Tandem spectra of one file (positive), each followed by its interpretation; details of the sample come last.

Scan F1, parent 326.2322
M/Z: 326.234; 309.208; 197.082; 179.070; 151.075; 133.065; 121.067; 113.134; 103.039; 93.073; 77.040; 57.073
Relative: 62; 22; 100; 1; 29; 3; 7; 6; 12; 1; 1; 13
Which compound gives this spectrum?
Assigned ions: 197.082 C10H13O4+, 151.075 C9H11O2+, 103.039 C4H7O3+. Likely formula C18H28O4 ([M+NH4]+, ion C18H32NO4+). Confidence 0.96. Observed at 0.5 min.
Chance of each structure for C18H28O4 [M+NH4]+: 48% CC(C)(C)CC(C)(C)c1ccc(OCCOCC(=O)O)cc1; 3% 2-[2-[4-(2-methylheptan-2-yl)phenoxy]ethoxy]acetic acid, CCCCCC(C)(C)c1ccc(OCCOCC(=O)O)cc1; 49% something else

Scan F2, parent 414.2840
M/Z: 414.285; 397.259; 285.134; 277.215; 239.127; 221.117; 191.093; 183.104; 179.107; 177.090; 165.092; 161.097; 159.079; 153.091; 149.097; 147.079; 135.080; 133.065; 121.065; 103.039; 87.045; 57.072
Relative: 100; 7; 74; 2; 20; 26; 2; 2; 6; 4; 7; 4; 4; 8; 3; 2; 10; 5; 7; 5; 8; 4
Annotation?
Fragments: 285.134 C14H21O6+, 239.127 C13H19O4+, 221.117 C13H17O3+, 153.091 C9H13O2+, 135.080 C9H11O+, 121.065 C8H9O+. Composition C22H40NO6+; not identified further. Confidence 0.93. Observed at 0.5 min.

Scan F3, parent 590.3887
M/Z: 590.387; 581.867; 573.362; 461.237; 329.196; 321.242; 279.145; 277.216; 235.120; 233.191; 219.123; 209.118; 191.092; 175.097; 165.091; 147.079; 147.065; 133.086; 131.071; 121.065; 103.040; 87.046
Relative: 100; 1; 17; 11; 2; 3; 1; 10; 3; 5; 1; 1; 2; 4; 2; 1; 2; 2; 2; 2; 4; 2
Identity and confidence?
Peaks explained: 573.362 C30H53O10+, 461.237 C22H37O10+, 277.216 C18H29O2+, 233.191 C16H25O+. Likely formula C30H52O10 ([M+NH4]+, ion C30H56NO10+). Likely class: Benzene and substituted derivatives. Confidence 0.99. Observed at 0.5 min.
Chance of each structure for C30H52O10 [M+NH4]+: 21% CC(C)(C)CC(C)(C)c1ccc(OCCOCCOCCOCCOCCOCCOCCOCC(=O)O)cc1 (in silico); 5% CCCCCCCCc1ccc(OCCOCCOCCOCCOCCOCCOCCOCC(=O)O)cc1; 74% something else

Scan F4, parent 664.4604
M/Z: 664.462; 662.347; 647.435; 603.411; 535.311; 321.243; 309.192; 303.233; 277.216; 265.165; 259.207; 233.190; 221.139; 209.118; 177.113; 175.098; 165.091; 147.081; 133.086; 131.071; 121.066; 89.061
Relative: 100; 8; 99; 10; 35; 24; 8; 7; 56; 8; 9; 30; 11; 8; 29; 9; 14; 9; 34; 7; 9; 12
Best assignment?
Fragments: 647.435 C34H63O11+, 535.311 C26H47O11+, 277.216 C18H29O2+. Likely formula C34H62O11 ([M+NH4]+, ion C34H66NO11+). Likely class: Benzene and substituted derivatives. Confidence 0.93. Observed at 1.0 min.
Chance of each structure for C34H62O11 [M+NH4]+: 48% Oxtoxynol-10, CC(C)(C)CC(C)(C)c1ccc(OCCOCCOCCOCCOCCOCCOCCOCCOCCOCCO)cc1; 52% something else

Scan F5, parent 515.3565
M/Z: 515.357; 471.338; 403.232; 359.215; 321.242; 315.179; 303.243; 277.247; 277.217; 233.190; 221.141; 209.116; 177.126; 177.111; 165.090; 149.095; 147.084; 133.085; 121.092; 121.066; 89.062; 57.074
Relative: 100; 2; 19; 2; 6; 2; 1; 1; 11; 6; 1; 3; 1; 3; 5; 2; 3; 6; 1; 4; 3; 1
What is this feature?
Composition C28H51O8+; not identified further. This ion alone may not settle the call. Confidence 0.96. Observed at 1.1 min.

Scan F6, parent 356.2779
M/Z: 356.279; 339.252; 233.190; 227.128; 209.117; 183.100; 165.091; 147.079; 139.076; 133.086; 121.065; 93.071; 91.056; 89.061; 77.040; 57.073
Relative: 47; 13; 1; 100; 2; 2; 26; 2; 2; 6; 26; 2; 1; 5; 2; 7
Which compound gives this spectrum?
Composition C20H38NO4+; not identified further. Likely class: Benzene and substituted derivatives. Confidence 1.00. Observed at 1.1 min.

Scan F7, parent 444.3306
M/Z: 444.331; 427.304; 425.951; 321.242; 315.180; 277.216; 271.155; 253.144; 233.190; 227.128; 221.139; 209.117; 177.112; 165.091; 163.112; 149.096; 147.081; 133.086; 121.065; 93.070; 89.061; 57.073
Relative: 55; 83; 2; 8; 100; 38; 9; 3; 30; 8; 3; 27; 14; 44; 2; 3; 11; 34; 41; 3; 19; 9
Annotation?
Main product ions: 427.304 C24H43O6+, 315.180 C16H27O6+, 165.091 C10H13O2+, 121.065 C8H9O+. Likely formula C24H42O6 ([M+NH4]+, ion C24H46NO6+). Confidence 0.96. Observed at 1.2 min.
Chance of each structure for C24H42O6 [M+NH4]+: 57% CC(C)(C)CC(C)(C)c1ccc(OCCOCCOCCOCCOCCO)cc1; 5% CCCCCC(C)(C)c1ccc(OCCOCCOCCOCCOCCO)cc1; 38% something else

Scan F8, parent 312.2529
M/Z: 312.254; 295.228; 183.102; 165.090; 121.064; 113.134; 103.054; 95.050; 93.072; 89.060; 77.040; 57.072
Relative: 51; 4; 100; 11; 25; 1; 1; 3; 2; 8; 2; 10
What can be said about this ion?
Main product ions: 183.102 C10H15O3+, 121.064 C8H9O+. Composition C18H34NO3+; not identified further. Confidence 0.98. Observed at 1.3 min.

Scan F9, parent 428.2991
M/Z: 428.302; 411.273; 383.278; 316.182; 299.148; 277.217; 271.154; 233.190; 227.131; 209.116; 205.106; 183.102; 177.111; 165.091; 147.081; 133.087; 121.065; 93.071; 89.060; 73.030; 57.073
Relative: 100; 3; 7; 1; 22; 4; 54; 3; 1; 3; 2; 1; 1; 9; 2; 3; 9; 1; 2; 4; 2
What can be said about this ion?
Assigned ions: 299.148 C15H23O6+, 271.154 C14H23O5+. Composition C23H42NO6+; not identified further. Confidence 0.98. Observed at 1.4 min.

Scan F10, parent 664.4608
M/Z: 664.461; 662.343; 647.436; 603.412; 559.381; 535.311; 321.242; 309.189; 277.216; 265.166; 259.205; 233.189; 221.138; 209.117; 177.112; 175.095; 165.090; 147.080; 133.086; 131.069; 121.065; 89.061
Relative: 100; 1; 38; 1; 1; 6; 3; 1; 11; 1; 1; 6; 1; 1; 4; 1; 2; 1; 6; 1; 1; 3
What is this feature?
Fragment formulas: 647.436 C34H63O11+, 535.311 C26H47O11+, 277.216 C18H29O2+, 233.189 C16H25O+, 177.112 C8H17O4+, 133.086 C6H13O3+. Likely formula C34H62O11 ([M+NH4]+, ion C34H66NO11+). Likely class: Benzene and substituted derivatives. Confidence 0.94. Observed at 1.4 min.
Chance of each structure for C34H62O11 [M+NH4]+: 48% Oxtoxynol-10, CC(C)(C)CC(C)(C)c1ccc(OCCOCCOCCOCCOCCOCCOCCOCCOCCOCCO)cc1; 52% something else

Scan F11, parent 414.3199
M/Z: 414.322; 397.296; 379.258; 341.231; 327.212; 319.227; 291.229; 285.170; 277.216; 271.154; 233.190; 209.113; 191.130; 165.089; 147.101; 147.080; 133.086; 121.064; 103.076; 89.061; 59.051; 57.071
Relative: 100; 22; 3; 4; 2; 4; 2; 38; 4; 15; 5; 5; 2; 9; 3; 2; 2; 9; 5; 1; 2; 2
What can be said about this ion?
Assigned ions: 397.296 C23H41O5+, 341.231 C19H33O5+, 319.227 C20H31O3+, 285.170 C15H25O5+, 271.154 C14H23O5+, 103.076 C5H11O2+. Likely formula C23H40O5 ([M+NH4]+, ion C23H44NO5+). Likely class: Benzene and substituted derivatives. Confidence 0.95. Observed at 1.6 min.
Chance of each structure for C23H40O5 [M+NH4]+: 19% COCCOCCOCCOCCOc1ccc(C(C)(C)CC(C)(C)C)cc1 (in silico); 4% nonoxynol 4, CCCCCCCCCc1ccc(OCCOCCOCCOCCO)cc1; 77% something else

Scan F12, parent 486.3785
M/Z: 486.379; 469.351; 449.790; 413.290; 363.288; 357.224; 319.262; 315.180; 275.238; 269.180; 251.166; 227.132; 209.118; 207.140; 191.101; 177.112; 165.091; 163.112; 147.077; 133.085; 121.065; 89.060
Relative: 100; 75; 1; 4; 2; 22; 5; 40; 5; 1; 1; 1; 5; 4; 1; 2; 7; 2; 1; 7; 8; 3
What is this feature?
Fragments: 469.351 C27H49O6+, 315.180 C16H27O6+, 165.091 C10H13O2+, 121.065 C8H9O+. Likely formula C27H48O6 ([M+NH4]+, ion C27H52NO6+). Likely class: Benzene and substituted derivatives. Confidence 0.99. Observed at 1.9 min.
Chance of each structure for C27H48O6 [M+NH4]+: 11% CC(C)c1cc(C(C)(C)CC(C)(C)C)ccc1OCCOCCOCCOCCOCCO (in silico); 89% something else

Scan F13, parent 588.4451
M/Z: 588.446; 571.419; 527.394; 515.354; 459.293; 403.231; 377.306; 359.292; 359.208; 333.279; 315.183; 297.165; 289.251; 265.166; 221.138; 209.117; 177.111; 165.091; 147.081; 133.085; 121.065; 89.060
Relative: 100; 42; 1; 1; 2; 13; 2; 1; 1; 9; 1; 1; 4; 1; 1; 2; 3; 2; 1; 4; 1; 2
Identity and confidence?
Peaks explained: 571.419 C32H59O8+, 289.251 C20H33O+, 209.117 C12H17O3+, 165.091 C10H13O2+. Likely formula C32H58O8 ([M+NH4]+, ion C32H62NO8+). Likely class: Benzene and substituted derivatives. Confidence 0.95. Observed at 2.0 min.

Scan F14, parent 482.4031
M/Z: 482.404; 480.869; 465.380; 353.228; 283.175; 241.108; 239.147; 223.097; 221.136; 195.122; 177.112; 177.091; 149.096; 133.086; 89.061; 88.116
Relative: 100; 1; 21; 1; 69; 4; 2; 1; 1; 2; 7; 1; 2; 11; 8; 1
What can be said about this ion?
Peaks explained: 465.380 C25H53O7+, 283.175 C12H27O7+. Likely formula C25H52O7 ([M+NH4]+, ion C25H56NO7+). Likely class: Organooxygen compounds. Confidence 0.94. Observed at 2.0 min.
Chance of each structure for C25H52O7 [M+NH4]+: 22% CCCCCCCCCCCCCOCCOCCOCCOCCOCCOCCO; 10% CCCCCCCCCCCC(C)OCCOCCOCCOCCOCCOCCO (in silico); 68% something else

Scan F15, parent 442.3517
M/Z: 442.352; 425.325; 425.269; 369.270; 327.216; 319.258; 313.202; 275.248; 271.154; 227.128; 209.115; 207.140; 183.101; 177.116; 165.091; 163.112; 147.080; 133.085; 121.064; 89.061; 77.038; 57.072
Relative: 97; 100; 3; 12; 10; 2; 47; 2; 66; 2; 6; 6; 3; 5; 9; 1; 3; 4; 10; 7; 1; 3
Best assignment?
Likely formula C25H44O5 ([M+NH4]+, ion C25H48NO5+). Likely class: Benzene and substituted derivatives. Confidence 0.96. Observed at 2.0 min.

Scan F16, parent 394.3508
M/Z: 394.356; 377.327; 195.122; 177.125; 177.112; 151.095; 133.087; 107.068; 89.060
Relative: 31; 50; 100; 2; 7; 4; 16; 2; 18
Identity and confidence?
Assigned ions: 377.327 C21H45O5+, 195.122 C8H19O5+. Likely formula C21H44O5 ([M+NH4]+, ion C21H48NO5+). Likely class: Organooxygen compounds. Confidence 0.95. Observed at 2.1 min.
Chance of each structure for C21H44O5 [M+NH4]+: 26% 2-[2-[2-(2-tridecoxyethoxy)ethoxy]ethoxy]ethanol, CCCCCCCCCCCCCOCCOCCOCCOCCO; 3% 2-[2-[2-[2-(11-methyldodecoxy)ethoxy]ethoxy]ethoxy]ethanol, CC(C)CCCCCCCCCCOCCOCCOCCOCCO; 71% something else

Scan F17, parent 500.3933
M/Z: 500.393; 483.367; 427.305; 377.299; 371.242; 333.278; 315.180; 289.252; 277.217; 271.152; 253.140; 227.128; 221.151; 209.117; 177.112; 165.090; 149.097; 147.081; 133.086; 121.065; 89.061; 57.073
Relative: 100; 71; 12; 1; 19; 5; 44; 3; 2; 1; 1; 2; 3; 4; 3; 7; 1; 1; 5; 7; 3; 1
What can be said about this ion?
Main product ions: 483.367 C28H51O6+, 427.305 C24H43O6+, 371.242 C20H35O6+, 315.180 C16H27O6+, 209.117 C12H17O3+, 121.065 C8H9O+. Likely formula C28H50O6 ([M+NH4]+, ion C28H54NO6+). Likely class: Benzene and substituted derivatives. Confidence 1.00. Observed at 2.2 min.

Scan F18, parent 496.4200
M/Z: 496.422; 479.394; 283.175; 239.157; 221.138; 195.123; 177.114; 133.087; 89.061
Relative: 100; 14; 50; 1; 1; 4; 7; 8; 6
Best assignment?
Main product ions: 479.394 C26H55O7+, 283.175 C12H27O7+, 195.123 C8H19O5+. Likely formula C26H54O7 ([M+NH4]+, ion C26H58NO7+). Likely class: Organooxygen compounds. Confidence 0.99. Observed at 2.3 min.
Chance of each structure for C26H54O7 [M+NH4]+: 30% 3,6,9,12,15,18-Hexaoxadotriacontan-1-ol, CCCCCCCCCCCCCCOCCOCCOCCOCCOCCOCCO; 7% CCCCCCCCCCCCC(C)OCCOCCOCCOCCOCCOCCO (in silico); 63% something else

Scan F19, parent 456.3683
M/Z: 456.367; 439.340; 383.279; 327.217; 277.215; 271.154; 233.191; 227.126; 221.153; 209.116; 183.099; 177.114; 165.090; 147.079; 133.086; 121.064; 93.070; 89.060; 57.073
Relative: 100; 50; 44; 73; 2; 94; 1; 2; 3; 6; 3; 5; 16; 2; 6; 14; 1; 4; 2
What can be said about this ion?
Peaks explained: 327.217 C18H31O5+, 271.154 C14H23O5+. Likely formula C26H46O5 ([M+NH4]+, ion C26H50NO5+). Likely class: Benzene and substituted derivatives. Confidence 0.98. Observed at 2.4 min.

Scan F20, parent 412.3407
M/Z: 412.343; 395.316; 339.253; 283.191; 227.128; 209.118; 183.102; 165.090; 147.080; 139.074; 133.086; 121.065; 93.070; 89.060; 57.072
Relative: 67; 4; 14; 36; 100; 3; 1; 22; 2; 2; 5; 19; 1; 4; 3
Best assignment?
Peaks explained: 283.191 C16H27O4+, 227.128 C12H19O4+, 165.090 C10H13O2+, 121.065 C8H9O+. Composition C24H46NO4+; not identified further. Confidence 1.00. Observed at 2.5 min.

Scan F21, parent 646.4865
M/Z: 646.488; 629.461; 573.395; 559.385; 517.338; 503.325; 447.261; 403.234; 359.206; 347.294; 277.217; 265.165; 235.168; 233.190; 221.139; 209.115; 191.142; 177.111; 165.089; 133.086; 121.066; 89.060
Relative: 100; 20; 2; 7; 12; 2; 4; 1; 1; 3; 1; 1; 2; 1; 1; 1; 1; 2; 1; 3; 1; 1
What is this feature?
Likely formula C35H64O9 ([M+NH4]+, ion C35H68NO9+). Likely class: Benzene and substituted derivatives. Confidence 0.99. Observed at 2.5 min.

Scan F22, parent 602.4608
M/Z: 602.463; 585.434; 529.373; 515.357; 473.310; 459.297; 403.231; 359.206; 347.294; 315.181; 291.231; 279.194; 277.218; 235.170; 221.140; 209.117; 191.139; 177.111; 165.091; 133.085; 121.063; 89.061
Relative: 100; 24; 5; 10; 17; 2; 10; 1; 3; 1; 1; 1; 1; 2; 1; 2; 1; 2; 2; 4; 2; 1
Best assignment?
Fragments: 585.434 C33H61O8+, 515.357 C28H51O8+, 473.310 C25H45O8+. Likely formula C33H60O8 ([M+NH4]+, ion C33H64NO8+). Likely class: Benzene and substituted derivatives. Confidence 0.94. Observed at 2.5 min.

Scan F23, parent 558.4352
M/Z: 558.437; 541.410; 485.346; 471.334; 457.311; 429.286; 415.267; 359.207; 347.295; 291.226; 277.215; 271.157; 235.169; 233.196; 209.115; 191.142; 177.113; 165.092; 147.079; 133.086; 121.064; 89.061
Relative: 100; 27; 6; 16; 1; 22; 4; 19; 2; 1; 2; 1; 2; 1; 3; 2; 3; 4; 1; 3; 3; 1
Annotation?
Main product ions: 541.410 C31H57O7+, 429.286 C23H41O7+. Likely formula C31H56O7 ([M+NH4]+, ion C31H60NO7+). Likely class: Benzene and substituted derivatives. Confidence 0.97. Observed at 2.6 min.

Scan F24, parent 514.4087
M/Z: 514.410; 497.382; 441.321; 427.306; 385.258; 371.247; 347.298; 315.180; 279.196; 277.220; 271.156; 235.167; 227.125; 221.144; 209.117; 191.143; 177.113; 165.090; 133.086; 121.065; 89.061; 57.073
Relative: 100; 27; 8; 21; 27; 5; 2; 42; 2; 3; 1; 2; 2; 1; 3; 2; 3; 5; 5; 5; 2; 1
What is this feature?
Fragment formulas: 497.382 C29H53O6+, 315.180 C16H27O6+. Likely formula C29H52O6 ([M+NH4]+, ion C29H56NO6+). Likely class: Benzene and substituted derivatives. Confidence 0.87. Observed at 2.7 min.

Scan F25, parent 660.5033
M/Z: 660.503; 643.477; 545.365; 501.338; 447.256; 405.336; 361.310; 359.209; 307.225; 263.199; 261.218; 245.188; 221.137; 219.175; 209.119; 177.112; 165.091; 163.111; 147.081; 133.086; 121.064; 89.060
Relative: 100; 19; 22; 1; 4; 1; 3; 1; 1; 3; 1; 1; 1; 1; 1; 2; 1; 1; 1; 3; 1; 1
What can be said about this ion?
Fragment formulas: 643.477 C35H64N4NaO5+, 545.365 C28H50N4NaO5+, 307.225 C17H32NaO3+, 263.199 C15H28NaO2+. Formula only (level 4): C35H67N5O5, [M+Na]+. Observed at 2.9 min.

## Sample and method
Organism: Rattus norvegicus
Study design: Rats selectively bred for low (LCR) or high (HCR) running capacity were sampled at rest or after 10 minutes of exercise. Mitochondria isolated from gastrocnemius muscle were profiled by lipidomics-style LC-MS. The design compares exercise versus rest and the two lines.
This injection: material: isolated skeletal muscle mitochondria (gastrocnemius); strain: high capacity runner (HCR); method: positive mode; treatment: rest (no exercise)
Title: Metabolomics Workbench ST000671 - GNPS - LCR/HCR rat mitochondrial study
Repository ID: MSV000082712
